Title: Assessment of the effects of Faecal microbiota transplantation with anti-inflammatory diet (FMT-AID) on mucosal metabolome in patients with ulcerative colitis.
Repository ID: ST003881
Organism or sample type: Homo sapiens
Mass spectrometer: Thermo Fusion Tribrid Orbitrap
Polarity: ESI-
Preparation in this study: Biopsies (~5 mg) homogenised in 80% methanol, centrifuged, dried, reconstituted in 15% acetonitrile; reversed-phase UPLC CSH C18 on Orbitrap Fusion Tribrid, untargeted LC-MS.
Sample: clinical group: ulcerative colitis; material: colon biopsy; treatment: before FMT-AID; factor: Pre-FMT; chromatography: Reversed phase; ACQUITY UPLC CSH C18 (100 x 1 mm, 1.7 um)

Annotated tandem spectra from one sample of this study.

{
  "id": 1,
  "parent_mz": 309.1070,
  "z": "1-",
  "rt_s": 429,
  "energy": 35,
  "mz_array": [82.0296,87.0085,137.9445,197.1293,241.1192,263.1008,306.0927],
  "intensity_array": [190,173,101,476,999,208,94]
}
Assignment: The ion is C12H18N2NaO6-. Another ion of the same compound would help confirm this.
Assigned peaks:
m/z 263.1008 C11H16N2NaO4- (CH2O2 lost)
m/z 241.1192 C11H17N2O4- (CHNaO2 lost)
m/z 197.1293 C10H17N2O2-
m/z 87.0085 C3H3O3-
m/z 82.0296 C4H4NO-

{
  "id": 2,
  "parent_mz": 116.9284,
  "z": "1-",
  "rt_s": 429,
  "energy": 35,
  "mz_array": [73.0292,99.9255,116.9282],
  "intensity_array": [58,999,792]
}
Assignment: Unassigned.

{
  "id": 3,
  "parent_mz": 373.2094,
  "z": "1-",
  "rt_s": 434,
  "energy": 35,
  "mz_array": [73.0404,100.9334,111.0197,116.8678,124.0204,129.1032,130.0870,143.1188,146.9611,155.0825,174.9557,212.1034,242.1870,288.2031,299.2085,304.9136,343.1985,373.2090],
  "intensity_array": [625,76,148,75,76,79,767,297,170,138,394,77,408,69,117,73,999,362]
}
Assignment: C16H29N4O6-; most likely C16H30N4O6 as [M-H]-. No structure assigned.
Assigned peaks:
m/z 373.2090 precursor
m/z 343.1985 C15H27N4O5- (CH2O lost)
m/z 299.2085 C14H27N4O3- (C2H2O3 lost)
m/z 242.1870 C12H24N3O2-
m/z 212.1034 C9H14N3O3-
m/z 155.0825 C7H11N2O2-
m/z 143.1188 C7H15N2O-
m/z 130.0870 C6H12NO2-
m/z 129.1032 C6H13N2O-
m/z 111.0197 C4H3N2O2-
m/z 73.0404 C2H5N2O-

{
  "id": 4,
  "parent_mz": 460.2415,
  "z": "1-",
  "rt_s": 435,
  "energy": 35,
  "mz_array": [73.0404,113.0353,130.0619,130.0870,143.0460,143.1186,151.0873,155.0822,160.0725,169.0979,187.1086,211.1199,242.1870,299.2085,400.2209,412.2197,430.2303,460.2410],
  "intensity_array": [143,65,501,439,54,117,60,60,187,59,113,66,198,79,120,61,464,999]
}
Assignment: The ion is C19H34N5O8-. Class: Polypeptides.
Assigned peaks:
m/z 460.2410 precursor
m/z 430.2303 C18H32N5O7- (CH2O lost)
m/z 412.2197 C18H30N5O6- (CH4O2 lost)
m/z 299.2085 C14H27N4O3-
m/z 242.1870 C12H24N3O2-
m/z 211.1199 C9H15N4O2-
m/z 187.1086 C8H15N2O3-
m/z 169.0979 C8H13N2O2-
m/z 160.0725 C5H10N3O3-
m/z 155.0822 C7H11N2O2-
m/z 151.0873 C8H11N2O-
m/z 143.1186 C7H15N2O-
m/z 143.0460 C5H7N2O3-
m/z 130.0870 C6H12NO2-
m/z 130.0619 C4H8N3O2-
m/z 113.0353 C4H5N2O2-
m/z 73.0404 C2H5N2O-

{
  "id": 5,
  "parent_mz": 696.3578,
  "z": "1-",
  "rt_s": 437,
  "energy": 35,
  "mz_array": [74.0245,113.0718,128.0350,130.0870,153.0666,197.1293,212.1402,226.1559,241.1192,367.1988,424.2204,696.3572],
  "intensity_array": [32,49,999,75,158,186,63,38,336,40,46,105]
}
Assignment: C31H50N7O11-; most likely C31H51N7O11 as [M-H]-. No structure assigned. Class: Polypeptides.
Assigned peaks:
m/z 696.3572 precursor
m/z 241.1192 C11H17N2O4-
m/z 212.1402 C10H18N3O2-
m/z 197.1293 C10H17N2O2-
m/z 153.0666 C7H9N2O2-
m/z 130.0870 C6H12NO2-
m/z 128.0350 C5H6NO3-
m/z 113.0718 C5H9N2O-

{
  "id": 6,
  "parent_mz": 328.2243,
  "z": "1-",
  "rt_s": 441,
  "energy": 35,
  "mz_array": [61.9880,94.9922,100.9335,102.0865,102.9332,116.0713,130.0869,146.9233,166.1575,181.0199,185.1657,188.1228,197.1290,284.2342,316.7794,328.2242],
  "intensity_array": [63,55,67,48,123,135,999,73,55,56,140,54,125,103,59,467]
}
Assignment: C16H30N3O4-; most likely C16H31N3O4 as [M-H]-. No structure assigned.
Assigned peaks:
m/z 328.2242 precursor
m/z 284.2342 C15H30N3O2- (CO2 lost)
m/z 197.1290 C10H17N2O2-
m/z 185.1657 C10H21N2O-
m/z 130.0869 C6H12NO2-
m/z 116.0713 C5H10NO2-
Possible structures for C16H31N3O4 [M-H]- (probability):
Val-Val-Ile, CCC(C)C(NC(=O)C(NC(=O)C(N)C(C)C)C(C)C)C(=O)O: 10%
Val-Val-Leu, CC(C)CC(NC(=O)C(NC(=O)C(N)C(C)C)C(C)C)C(=O)O: 9%
none of these: 81%

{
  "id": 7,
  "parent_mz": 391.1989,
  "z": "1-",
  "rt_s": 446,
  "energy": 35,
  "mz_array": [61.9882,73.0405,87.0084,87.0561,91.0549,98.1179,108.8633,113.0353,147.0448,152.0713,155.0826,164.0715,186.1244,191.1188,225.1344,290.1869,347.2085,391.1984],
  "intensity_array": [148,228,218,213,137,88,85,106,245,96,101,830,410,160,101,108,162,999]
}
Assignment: The ion is C19H27N4O5-.
Assigned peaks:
m/z 391.1984 precursor
m/z 347.2085 C18H27N4O3- (CO2 lost)
m/z 290.1869 C16H24N3O2-
m/z 225.1344 C10H17N4O2-
m/z 191.1188 C11H15N2O-
m/z 186.1244 C8H16N3O2-
m/z 164.0715 C9H10NO2-
m/z 155.0826 C7H11N2O2-
m/z 152.0713 C8H10NO2-
m/z 147.0448 C9H7O2-
m/z 113.0353 C4H5N2O2-
m/z 91.0549 C7H7-
m/z 87.0561 C3H7N2O-
m/z 87.0084 C3H3O3-
m/z 73.0405 C2H5N2O-

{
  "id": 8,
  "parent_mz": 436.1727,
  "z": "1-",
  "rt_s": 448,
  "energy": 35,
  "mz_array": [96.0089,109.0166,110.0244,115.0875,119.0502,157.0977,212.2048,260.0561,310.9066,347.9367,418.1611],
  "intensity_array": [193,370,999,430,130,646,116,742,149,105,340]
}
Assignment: C20H26N3O8-; most likely C20H27N3O8 as [M-H]-. No structure assigned. Class: Polypeptides.
Assigned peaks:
m/z 418.1611 C20H24N3O7- (H2O lost)
m/z 260.0561 C13H10NO5-
m/z 157.0977 C7H13N2O2-
m/z 119.0502 C8H7O-
m/z 115.0875 C5H11N2O-
m/z 110.0244 C5H4NO2-
m/z 109.0166 C5H3NO2-•
m/z 96.0089 C4H2NO2-
Possible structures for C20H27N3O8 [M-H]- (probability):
CC(=O)NC(C(=O)NC(CC(=O)O)C(=O)NC(Cc1ccc(O)cc1)C(=O)O)C(C)C (in silico): 22%
none of these: 78%

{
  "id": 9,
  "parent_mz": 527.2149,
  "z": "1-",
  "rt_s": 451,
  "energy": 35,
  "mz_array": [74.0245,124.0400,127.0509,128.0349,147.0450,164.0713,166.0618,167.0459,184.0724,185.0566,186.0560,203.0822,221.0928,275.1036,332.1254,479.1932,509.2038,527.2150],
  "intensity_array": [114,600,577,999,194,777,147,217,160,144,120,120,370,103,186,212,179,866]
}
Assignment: C26H31N4O8-; most likely C26H32N4O8 as [M-H]-. No structure assigned. Class: Polypeptides.
Assigned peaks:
m/z 527.2150 precursor
m/z 509.2038 C26H29N4O7- (H2O lost)
m/z 479.1932 C25H27N4O6- (CH4O2 lost)
m/z 332.1254 C16H18N3O5-
m/z 275.1036 C14H15N2O4-
m/z 221.0928 C11H13N2O3-
m/z 203.0822 C11H11N2O2-
m/z 186.0560 C11H8NO2-
m/z 185.0566 C7H9N2O4-
m/z 184.0724 C7H10N3O3-
m/z 167.0459 C7H7N2O3-
m/z 166.0618 C7H8N3O2-
m/z 164.0713 C9H10NO2-
m/z 147.0450 C9H7O2-
m/z 128.0349 C5H6NO3-
m/z 127.0509 C5H7N2O2-
m/z 124.0400 C6H6NO2-
m/z 74.0245 C2H4NO2-
Possible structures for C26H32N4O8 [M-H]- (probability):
NC(Cc1ccccc1)C(=O)NC(CCC(=O)O)C(=O)NC(CO)C(=O)NC(Cc1ccccc1)C(=O)O (in silico): 18%
none of these: 82%

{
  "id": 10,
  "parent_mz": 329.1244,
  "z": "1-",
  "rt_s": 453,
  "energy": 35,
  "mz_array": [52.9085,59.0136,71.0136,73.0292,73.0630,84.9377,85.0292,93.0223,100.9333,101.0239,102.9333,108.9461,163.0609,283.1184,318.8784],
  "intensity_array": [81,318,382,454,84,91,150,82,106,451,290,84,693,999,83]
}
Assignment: The ion is C15H21O8-.
Assigned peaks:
m/z 283.1184 C14H19O6- (CH2O2 lost)
m/z 163.0609 C6H11O5-
m/z 101.0239 C4H5O3-
m/z 85.0292 C4H5O2-
m/z 73.0292 C3H5O2-
m/z 71.0136 C3H3O2-
m/z 59.0136 C2H3O2-

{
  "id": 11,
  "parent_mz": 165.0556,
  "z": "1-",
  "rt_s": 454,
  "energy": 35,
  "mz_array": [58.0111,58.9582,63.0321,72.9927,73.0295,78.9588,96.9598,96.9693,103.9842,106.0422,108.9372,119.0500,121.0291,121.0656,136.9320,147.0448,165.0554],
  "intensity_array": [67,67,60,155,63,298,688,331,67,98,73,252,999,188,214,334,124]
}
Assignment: The ion is C9H9O3-. Class: Phenylpropanoic acids.
Assigned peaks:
m/z 165.0554 precursor
m/z 147.0448 C9H7O2- (H2O lost)
m/z 121.0656 C8H9O- (CO2 lost)
m/z 121.0291 C7H5O2- (C2H4O lost)
m/z 119.0500 C8H7O- (CH2O2 lost)
m/z 73.0295 C3H5O2- (C6H4O lost)
m/z 72.9927 C2HO3- (C7H8 lost)

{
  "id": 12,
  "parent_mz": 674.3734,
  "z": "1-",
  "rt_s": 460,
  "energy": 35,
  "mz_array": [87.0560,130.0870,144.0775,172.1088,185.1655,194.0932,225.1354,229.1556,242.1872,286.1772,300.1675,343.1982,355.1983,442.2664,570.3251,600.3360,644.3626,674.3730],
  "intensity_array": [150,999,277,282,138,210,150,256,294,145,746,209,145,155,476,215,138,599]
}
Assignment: The ion is C29H52N7O11-. Class: Polypeptides.
Assigned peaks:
m/z 674.3730 precursor
m/z 644.3626 C28H50N7O10- (CH2O lost)
m/z 600.3360 C26H46N7O9- (C3H6O2 lost)
m/z 570.3251 C25H44N7O8-
m/z 442.2664 C20H36N5O6-
m/z 355.1983 C16H27N4O5-
m/z 343.1982 C15H27N4O5-
m/z 300.1675 C12H22N5O4-
m/z 242.1872 C12H24N3O2-
m/z 229.1556 C11H21N2O3-
m/z 225.1354 C10H17N4O2-
m/z 194.0932 C9H12N3O2-
m/z 185.1655 C10H21N2O-
m/z 172.1088 C7H14N3O2-
m/z 144.0775 C5H10N3O2-
m/z 130.0870 C6H12NO2-
m/z 87.0560 C3H7N2O-

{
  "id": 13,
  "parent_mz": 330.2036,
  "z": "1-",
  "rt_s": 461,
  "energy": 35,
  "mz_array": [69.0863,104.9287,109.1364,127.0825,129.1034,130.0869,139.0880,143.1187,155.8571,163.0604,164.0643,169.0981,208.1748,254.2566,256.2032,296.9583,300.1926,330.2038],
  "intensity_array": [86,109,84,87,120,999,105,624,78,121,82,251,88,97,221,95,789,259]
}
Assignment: The ion is C15H28N3O5-.
Assigned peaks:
m/z 330.2038 precursor
m/z 300.1926 C14H26N3O4- (CH2O lost)
m/z 256.2032 C13H26N3O2- (C2H2O3 lost)
m/z 169.0981 C8H13N2O2-
m/z 163.0604 C6H11O5-
m/z 143.1187 C7H15N2O-
m/z 139.0880 C7H11N2O-
m/z 130.0869 C6H12NO2-
m/z 129.1034 C6H13N2O-
Possible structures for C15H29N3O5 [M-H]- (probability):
Ile-Ser-Ile, CCC(C)C(N)C(=O)NC(CO)C(=O)NC(C(=O)O)C(C)CC: 13%
Ser-Leu-Leu, CC(C)CC(NC(=O)C(CC(C)C)NC(=O)C(N)CO)C(=O)O: 7%
Leu-Ser-Leu, CC(C)CC(N)C(=O)NC(CO)C(=O)NC(CC(C)C)C(=O)O: 5%
Ile-Ser-Leu, CCC(C)C(N)C(=O)NC(CO)C(=O)NC(CC(C)C)C(=O)O: 5%
Ser-Leu-Ile, CCC(C)C(NC(=O)C(CC(C)C)NC(=O)C(N)CO)C(=O)O: 4%
none of these: 66%

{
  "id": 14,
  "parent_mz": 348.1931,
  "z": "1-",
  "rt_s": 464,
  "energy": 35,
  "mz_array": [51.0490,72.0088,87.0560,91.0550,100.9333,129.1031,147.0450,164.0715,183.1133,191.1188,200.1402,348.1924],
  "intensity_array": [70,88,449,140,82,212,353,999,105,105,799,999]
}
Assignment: The ion is C18H26N3O4-.
Assigned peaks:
m/z 348.1924 precursor
m/z 200.1402 C9H18N3O2-
m/z 191.1188 C11H15N2O-
m/z 183.1133 C9H15N2O2-
m/z 164.0715 C9H10NO2-
m/z 147.0450 C9H7O2-
m/z 129.1031 C6H13N2O-
m/z 91.0550 C7H7-
m/z 87.0560 C3H7N2O-
m/z 72.0088 C2H2NO2-

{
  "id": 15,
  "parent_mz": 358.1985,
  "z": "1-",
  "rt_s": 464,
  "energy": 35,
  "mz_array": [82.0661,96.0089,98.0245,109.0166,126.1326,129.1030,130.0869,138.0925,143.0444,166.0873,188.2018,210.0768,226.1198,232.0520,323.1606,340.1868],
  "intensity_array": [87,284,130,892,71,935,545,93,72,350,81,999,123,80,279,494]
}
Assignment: C16H28N3O6-; most likely C16H29N3O6 as [M-H]-. No structure assigned.
Assigned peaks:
m/z 340.1868 C16H26N3O5- (H2O lost)
m/z 323.1606 C16H23N2O5- (H2O + NH3 lost)
m/z 226.1198 C10H16N3O3-
m/z 210.0768 C10H12NO4-
m/z 166.0873 C9H12NO2-
m/z 138.0925 C8H12NO-
m/z 130.0869 C6H12NO2-
m/z 129.1030 C6H13N2O-
m/z 109.0166 C5H3NO2-•
m/z 98.0245 C4H4NO2-
m/z 96.0089 C4H2NO2-
m/z 82.0661 C5H8N-

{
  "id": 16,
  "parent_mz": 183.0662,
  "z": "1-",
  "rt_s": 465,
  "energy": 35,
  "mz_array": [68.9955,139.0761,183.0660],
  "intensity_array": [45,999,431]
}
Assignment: C9H11O4-; most likely C9H12O4 as [M-H]-. No structure assigned.
Assigned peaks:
m/z 183.0660 precursor
m/z 139.0761 C8H11O2- (CO2 lost)
Possible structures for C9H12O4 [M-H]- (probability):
bicyclo[2.2.1]heptane-2,3-dicarboxylic acid, O=C(O)C1C2CCC(C2)C1C(=O)O: 21%
1-methylcyclohex-4-ene-1,2-dicarboxylic acid, CC1(C(=O)O)CC=CCC1C(=O)O: 3%
none of these: 76%

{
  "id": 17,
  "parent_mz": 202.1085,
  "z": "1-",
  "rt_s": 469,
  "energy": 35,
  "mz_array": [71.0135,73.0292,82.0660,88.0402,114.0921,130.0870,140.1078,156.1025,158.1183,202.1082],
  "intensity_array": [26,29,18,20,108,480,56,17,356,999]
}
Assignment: The ion is C9H16NO4-.
Assigned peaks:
m/z 202.1082 precursor
m/z 158.1183 C8H16NO2- (CO2 lost)
m/z 140.1078 C8H14NO- (CH2O3 lost)
m/z 130.0870 C6H12NO2- (C3H4O2 lost)
m/z 114.0921 C6H12NO- (C3H4O3 lost)
m/z 88.0402 C3H6NO2-
m/z 73.0292 C3H5O2-
m/z 71.0135 C3H3O2-

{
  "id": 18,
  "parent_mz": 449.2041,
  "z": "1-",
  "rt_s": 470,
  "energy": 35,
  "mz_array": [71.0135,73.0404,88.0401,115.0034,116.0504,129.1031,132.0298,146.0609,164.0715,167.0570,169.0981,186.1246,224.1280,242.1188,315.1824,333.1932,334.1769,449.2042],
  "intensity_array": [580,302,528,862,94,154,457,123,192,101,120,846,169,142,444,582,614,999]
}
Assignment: C21H29N4O7-; most likely C21H30N4O7 as [M-H]-. No structure assigned. Class: Polypeptides.
Assigned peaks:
m/z 449.2042 precursor
m/z 334.1769 C17H24N3O4-
m/z 333.1932 C17H25N4O3-
m/z 315.1824 C17H23N4O2-
m/z 242.1188 C15H16NO2-
m/z 224.1280 C12H18NO3-
m/z 186.1246 C8H16N3O2-
m/z 169.0981 C8H13N2O2-
m/z 167.0570 C6H7N4O2-
m/z 164.0715 C9H10NO2-
m/z 146.0609 C9H8NO-
m/z 132.0298 C4H6NO4-
m/z 129.1031 C6H13N2O-
m/z 116.0504 C8H6N-
m/z 115.0034 C4H3O4-
m/z 88.0401 C3H6NO2-
m/z 73.0404 C2H5N2O-
m/z 71.0135 C3H3O2-

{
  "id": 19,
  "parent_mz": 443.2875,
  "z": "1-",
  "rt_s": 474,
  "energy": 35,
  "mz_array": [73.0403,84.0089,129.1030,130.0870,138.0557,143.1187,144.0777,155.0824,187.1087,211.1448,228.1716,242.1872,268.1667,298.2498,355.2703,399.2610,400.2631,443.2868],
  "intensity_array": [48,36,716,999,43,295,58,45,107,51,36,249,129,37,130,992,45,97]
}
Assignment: C21H39N4O6-; most likely C21H40N4O6 as [M-H]-. No structure assigned.
Assigned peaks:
m/z 443.2868 precursor
m/z 399.2610 C19H35N4O5- (C2H4O lost)
m/z 355.2703 C18H35N4O3- (C3H4O3 lost)
m/z 268.1667 C13H22N3O3-
m/z 242.1872 C12H24N3O2-
m/z 211.1448 C11H19N2O2-
m/z 187.1087 C8H15N2O3-
m/z 155.0824 C7H11N2O2-
m/z 144.0777 C5H10N3O2-
m/z 143.1187 C7H15N2O-
m/z 138.0557 C7H8NO2-
m/z 130.0870 C6H12NO2-
m/z 129.1030 C6H13N2O-
m/z 73.0403 C2H5N2O-

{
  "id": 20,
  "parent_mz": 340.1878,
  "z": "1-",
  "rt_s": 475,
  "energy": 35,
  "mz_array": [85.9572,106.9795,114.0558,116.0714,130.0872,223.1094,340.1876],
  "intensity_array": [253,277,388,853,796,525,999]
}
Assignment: The ion is C16H26N3O5-.
Assigned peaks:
m/z 340.1876 precursor
m/z 130.0872 C6H12NO2-
m/z 116.0714 C5H10NO2-
m/z 114.0558 C5H8NO2-
